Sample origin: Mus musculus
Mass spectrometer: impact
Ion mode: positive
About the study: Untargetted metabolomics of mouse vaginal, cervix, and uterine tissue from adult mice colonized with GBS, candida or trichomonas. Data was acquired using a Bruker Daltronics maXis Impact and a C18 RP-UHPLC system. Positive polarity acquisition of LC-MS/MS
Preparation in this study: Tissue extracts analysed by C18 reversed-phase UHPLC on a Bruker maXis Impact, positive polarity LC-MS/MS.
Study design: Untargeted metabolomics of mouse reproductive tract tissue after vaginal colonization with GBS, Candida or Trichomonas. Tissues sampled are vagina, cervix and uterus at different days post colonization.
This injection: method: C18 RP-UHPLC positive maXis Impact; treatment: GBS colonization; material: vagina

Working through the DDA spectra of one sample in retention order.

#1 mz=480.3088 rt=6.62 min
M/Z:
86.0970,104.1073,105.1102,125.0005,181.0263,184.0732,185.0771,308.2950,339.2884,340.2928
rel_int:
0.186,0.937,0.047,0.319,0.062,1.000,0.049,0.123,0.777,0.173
Ion formula C23H47NO7P+; adduct and structure open. Likely class: Glycerophospholipids.
Assigned peaks: 86.0970 = C5H12N+; 104.1073 = C5H14NO+; 125.0005 = C2H6O4P+; 181.0263 = C5H10O5P+; 184.0732 = C5H15NO4P+; 308.2950 = C20H38NO+ (loss of C3H9O6P)

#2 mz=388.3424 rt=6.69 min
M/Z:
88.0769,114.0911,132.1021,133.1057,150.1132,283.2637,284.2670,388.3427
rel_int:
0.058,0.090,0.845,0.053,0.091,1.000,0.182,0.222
Ion formula C22H46NO4+; adduct and structure open. Likely class: Fatty Acyls.
Assigned peaks: 88.0769 = C4H10NO+; 114.0911 = C6H12NO+; 132.1021 = C6H14NO2+; 150.1132 = C6H16NO3+; 283.2637 = C18H35O2+ (loss of C4H11NO2); 388.3427 = precursor

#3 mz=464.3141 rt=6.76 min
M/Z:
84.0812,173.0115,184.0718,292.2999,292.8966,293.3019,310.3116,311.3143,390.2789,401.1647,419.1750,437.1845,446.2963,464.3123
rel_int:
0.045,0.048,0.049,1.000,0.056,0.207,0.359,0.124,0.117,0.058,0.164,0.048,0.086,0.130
C23H47NO6P+; most likely C23H46NO6P as [M+H]+. No structure assigned. Likely class: Glycerophospholipids.
Candidates for C23H46NO6P [M+H]+, with the chance of each: CCCCCC=CCC=CCCCCCCCCNCCOP(=O)(O)OCC(O)CO (in silico), p=0.14; not listed, p=0.86
Assigned peaks: 84.0812 = C5H10N+; 292.2999 = C20H38N+ (loss of C3H9O6P); 310.3116 = C20H40NO+ (loss of C3H7O5P); 390.2789 = C20H41NO4P+ (loss of C3H6O2); 464.3123 = precursor

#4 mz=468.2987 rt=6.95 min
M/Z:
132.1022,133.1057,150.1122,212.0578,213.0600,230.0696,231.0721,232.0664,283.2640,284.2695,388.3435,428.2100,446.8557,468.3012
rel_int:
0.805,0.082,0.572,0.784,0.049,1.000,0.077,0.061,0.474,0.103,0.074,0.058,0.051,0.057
C22H46NO7S+; most likely C22H45NO7S as [M+H]+. No structure assigned.
Candidates for C22H45NO7S [M+H]+, with the chance of each: CCCCCCCCCCCCCCCC(=O)OCCN(CCO)CCOS(=O)(=O)O (in silico), p=0.22; not listed, p=0.78
Assigned peaks: 132.1022 = C6H14NO2+; 150.1122 = C6H16NO3+; 230.0696 = C6H16NO6S+; 283.2640 = C18H35O2+ (loss of C4H11NO5S); 388.3435 = C22H46NO4+ (loss of SO3); 468.3012 = precursor

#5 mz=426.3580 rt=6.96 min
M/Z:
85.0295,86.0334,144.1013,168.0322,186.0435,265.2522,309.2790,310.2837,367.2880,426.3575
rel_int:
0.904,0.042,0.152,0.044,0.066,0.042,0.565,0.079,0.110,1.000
acylcarnitine; CAR 18:1; C25H47NO4; [M+H]+.
Assigned peaks: 85.0295 = C4H5O2+; 265.2522 = C18H33O+ (loss of C7H15NO3); 309.2790 = C20H37O2+ (loss of C5H11NO2); 426.3575 = precursor

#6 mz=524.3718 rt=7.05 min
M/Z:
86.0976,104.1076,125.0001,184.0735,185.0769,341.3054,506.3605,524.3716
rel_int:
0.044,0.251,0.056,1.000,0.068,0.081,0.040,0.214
Level 3: LPC 18:0 | C26H54NO7P | [M+H]+.
Assigned peaks: 86.0976 = C5H12N+; 104.1076 = C5H14NO+; 125.0001 = C2H6O4P+; 184.0735 = C5H15NO4P+; 341.3054 = C21H41O3+ (loss of C5H14NO4P); 506.3605 = C26H53NO6P+ (loss of H2O); 524.3716 = precursor

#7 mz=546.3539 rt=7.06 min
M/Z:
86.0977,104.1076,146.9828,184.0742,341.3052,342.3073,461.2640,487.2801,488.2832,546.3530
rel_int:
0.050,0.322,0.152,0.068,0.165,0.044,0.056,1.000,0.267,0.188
Lipid LPC 18:0 (C26H54NO7P, [M+Na]+), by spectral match. Class: lysophosphatidylcholine.
Assigned peaks: 86.0977 = C5H12N+; 104.1076 = C5H14NO+; 146.9828 = C2H5NaO4P+; 341.3052 = C21H41O3+; 487.2801 = C23H45NaO7P+ (loss of C3H9N)

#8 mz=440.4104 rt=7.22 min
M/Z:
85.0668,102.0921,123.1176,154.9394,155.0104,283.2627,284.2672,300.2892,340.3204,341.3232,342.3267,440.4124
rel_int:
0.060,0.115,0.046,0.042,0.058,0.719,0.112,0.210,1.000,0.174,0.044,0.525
C27H54NO3+; most likely C27H53NO3 as [M+H]+. No structure assigned.
Candidates for C27H53NO3 [M+H]+, with the chance of each: CCCCCCCCCCCCCCCC(=O)OCCN1C(C)(C)CC(O)CC1(C)C (in silico), p=0.20; not listed, p=0.80
Assigned peaks: 102.0921 = C5H12NO+; 123.1176 = C9H15+; 283.2627 = C18H35O2+ (loss of C9H19NO); 300.2892 = C18H38NO2+ (loss of C9H16O); 340.3204 = C21H42NO2+ (loss of C6H12O); 440.4124 = precursor

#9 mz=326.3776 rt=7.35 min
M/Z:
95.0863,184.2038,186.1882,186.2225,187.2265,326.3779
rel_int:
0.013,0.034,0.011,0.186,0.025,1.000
Ion formula C22H48N+; adduct and structure open. Likely class: Organonitrogen compounds.
Assigned peaks: 186.2225 = C12H28N+ (loss of C10H20); 326.3779 = precursor

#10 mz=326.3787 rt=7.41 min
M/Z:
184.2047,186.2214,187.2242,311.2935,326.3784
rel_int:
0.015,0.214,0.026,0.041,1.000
Ion formula C22H48N+; adduct and structure open. Likely class: Organonitrogen compounds.
Assigned peaks: 186.2214 = C12H28N+ (loss of C10H20); 326.3784 = precursor

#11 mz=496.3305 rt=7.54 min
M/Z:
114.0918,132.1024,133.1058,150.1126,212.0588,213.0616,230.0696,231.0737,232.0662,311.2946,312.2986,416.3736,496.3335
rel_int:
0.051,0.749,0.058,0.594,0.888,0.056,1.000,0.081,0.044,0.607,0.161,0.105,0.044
C24H50NO7S+; most likely C24H49NO7S as [M+H]+. No structure assigned.
Candidates for C24H49NO7S [M+H]+, with the chance of each: CCCCCCCCCCCCCCCCCC(=O)OCCN(CCO)CCOS(=O)(=O)O (in silico), p=0.21; not listed, p=0.79
Assigned peaks: 114.0918 = C6H12NO+; 132.1024 = C6H14NO2+; 150.1126 = C6H16NO3+; 212.0588 = C6H14NO5S+; 230.0696 = C6H16NO6S+; 311.2946 = C20H39O2+ (loss of C4H11NO5S); 416.3736 = C24H50NO4+ (loss of SO3); 496.3335 = precursor

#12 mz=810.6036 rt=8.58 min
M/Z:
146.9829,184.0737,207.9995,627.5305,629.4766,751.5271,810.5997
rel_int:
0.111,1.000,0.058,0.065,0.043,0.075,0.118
Ion formula C44H86NNaO8P+; adduct and structure open. Likely class: Glycerophospholipids.
Assigned peaks: 146.9829 = C2H5NaO4P+; 207.9995 = C3H8NNaO6P+; 751.5271 = C41H77NaO8P+ (loss of C3H9N); 810.5997 = precursor

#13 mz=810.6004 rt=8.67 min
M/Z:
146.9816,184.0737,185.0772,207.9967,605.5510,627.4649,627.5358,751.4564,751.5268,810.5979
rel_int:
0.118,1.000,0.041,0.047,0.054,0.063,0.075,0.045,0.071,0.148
Ion formula C44H86NNaO8P+; adduct and structure open. Likely class: Glycerophospholipids.
Assigned peaks: 146.9816 = C2H5NaO4P+; 751.5268 = C41H77NaO8P+ (loss of C3H9N); 810.5979 = precursor

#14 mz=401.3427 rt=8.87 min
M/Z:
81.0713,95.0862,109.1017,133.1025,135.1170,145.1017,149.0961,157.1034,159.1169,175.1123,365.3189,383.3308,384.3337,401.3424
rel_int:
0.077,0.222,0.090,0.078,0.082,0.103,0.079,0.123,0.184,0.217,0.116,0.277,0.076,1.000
C27H45O2+; most likely C27H44O2 as [M+H]+. No structure assigned. Likely class: Steroids and steroid derivatives.
Candidates for C27H44O2 [M+H]+, with the chance of each: 7-Oxocholesterol, CC(C)CCCC(C)C1CCC2C3C(=O)C=C4CC(O)CCC4(C)C3CCC12C, p=0.30; CC(C)CCCC(C)C1CCC2C3C(C=O)=C4CC(O)CCC4(C)C3CCC12C, p=0.05; alfacalcidol, C=C1C(=CC=C2CCCC3(C)C2CCC3C(C)CCCC(C)C)CC(O)CC1O, p=0.05; not listed, p=0.60
Assigned peaks: 95.0862 = C7H11+; 109.1017 = C8H13+; 133.1025 = C10H13+; 135.1170 = C10H15+; 145.1017 = C11H13+; 149.0961 = C10H13O+; 159.1169 = C12H15+; 175.1123 = C12H15O+; 383.3308 = C27H43O+ (loss of H2O); 401.3424 = precursor

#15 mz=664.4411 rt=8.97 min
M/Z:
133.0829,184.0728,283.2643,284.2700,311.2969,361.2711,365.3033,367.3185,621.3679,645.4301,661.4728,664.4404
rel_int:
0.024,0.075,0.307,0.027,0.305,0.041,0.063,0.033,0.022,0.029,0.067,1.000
Unassigned.

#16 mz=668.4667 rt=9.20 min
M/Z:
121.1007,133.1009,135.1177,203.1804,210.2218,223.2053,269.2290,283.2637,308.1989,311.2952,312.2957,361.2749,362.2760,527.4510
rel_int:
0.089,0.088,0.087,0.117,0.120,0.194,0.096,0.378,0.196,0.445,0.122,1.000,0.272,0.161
C37H67NO7P+; most likely C37H66NO7P as [M+H]+. No structure assigned. Likely class: Glycerophospholipids.
Assigned peaks: 121.1007 = C9H13+; 133.1009 = C10H13+; 135.1177 = C10H15+; 203.1804 = C15H23+; 210.2218 = C14H28N+; 223.2053 = C15H27O+; 283.2637 = C18H35O2+; 308.1989 = C14H31NO4P+; 311.2952 = C20H39O2+; 361.2749 = C23H37O3+

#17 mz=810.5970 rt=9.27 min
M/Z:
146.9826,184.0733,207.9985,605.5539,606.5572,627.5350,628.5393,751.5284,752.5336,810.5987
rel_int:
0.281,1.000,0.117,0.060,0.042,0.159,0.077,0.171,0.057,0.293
Ion formula C44H86NNaO8P+; adduct and structure open. Likely class: Glycerophospholipids.
Assigned peaks: 146.9826 = C2H5NaO4P+; 207.9985 = C3H8NNaO6P+; 605.5539 = C39H73O4+; 751.5284 = C41H77NaO8P+ (loss of C3H9N); 810.5987 = precursor

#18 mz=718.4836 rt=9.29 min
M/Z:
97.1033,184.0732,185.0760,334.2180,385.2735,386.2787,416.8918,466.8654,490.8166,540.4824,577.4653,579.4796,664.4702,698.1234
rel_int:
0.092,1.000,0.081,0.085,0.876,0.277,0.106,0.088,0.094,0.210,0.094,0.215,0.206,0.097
Formula only (level 4): ion C41H69NO7P+; adduct uncertain.
Assigned peaks: 184.0732 = C5H15NO4P+; 334.2180 = C23H28NO+; 540.4824 = C36H62NO2+ (loss of C5H7O5P); 577.4653 = C39H61O3+ (loss of C2H8NO4P); 579.4796 = C39H63O3+ (loss of C2H6NO4P); 664.4702 = C38H67NO6P+ (loss of C3H2O)

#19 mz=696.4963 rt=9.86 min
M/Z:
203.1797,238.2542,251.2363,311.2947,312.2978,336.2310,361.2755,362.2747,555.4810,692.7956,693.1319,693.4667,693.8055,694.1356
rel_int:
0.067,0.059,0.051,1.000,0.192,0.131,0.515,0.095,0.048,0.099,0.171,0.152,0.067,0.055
Ion formula C39H71NO7P+; adduct and structure open. Likely class: Glycerophospholipids.
Assigned peaks: 203.1797 = C15H23+; 238.2542 = C16H32N+; 311.2947 = C20H39O2+; 336.2310 = C16H35NO4P+; 361.2755 = C23H37O3+; 555.4810 = C37H63O3+ (loss of C2H8NO4P)

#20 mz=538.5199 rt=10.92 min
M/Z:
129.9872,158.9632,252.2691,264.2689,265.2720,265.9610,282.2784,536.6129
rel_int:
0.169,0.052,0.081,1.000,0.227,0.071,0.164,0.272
Head-group and chain ions give ceramide: Cer 18:1;O2/16:0, C34H67NO3, [M+H]+.
Assigned peaks: 252.2691 = C17H34N+; 264.2689 = C18H34N+

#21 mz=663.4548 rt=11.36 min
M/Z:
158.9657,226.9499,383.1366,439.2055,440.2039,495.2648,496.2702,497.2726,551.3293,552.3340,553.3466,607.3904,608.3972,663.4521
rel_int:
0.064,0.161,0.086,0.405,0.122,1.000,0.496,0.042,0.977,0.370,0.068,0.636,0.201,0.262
C42H63O4P, seen as [M+H]+. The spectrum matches Tris(2,4-di-tert-butylphenyl)phosphate, CC(C)(C)c1ccc(OP(=O)(Oc2ccc(C(C)(C)C)cc2C(C)(C)C)Oc2ccc(C(C)(C)C)cc2C(C)(C)C)c(C(C)(C)C)c1 (MSI level 2). Belongs to Organic acids and derivatives / Organic phosphoric acids and derivatives.
Assigned peaks: 439.2055 = C26H32O4P+; 551.3293 = C34H48O4P+ (loss of C8H16); 607.3904 = C38H56O4P+ (loss of C4H8); 663.4521 = precursor
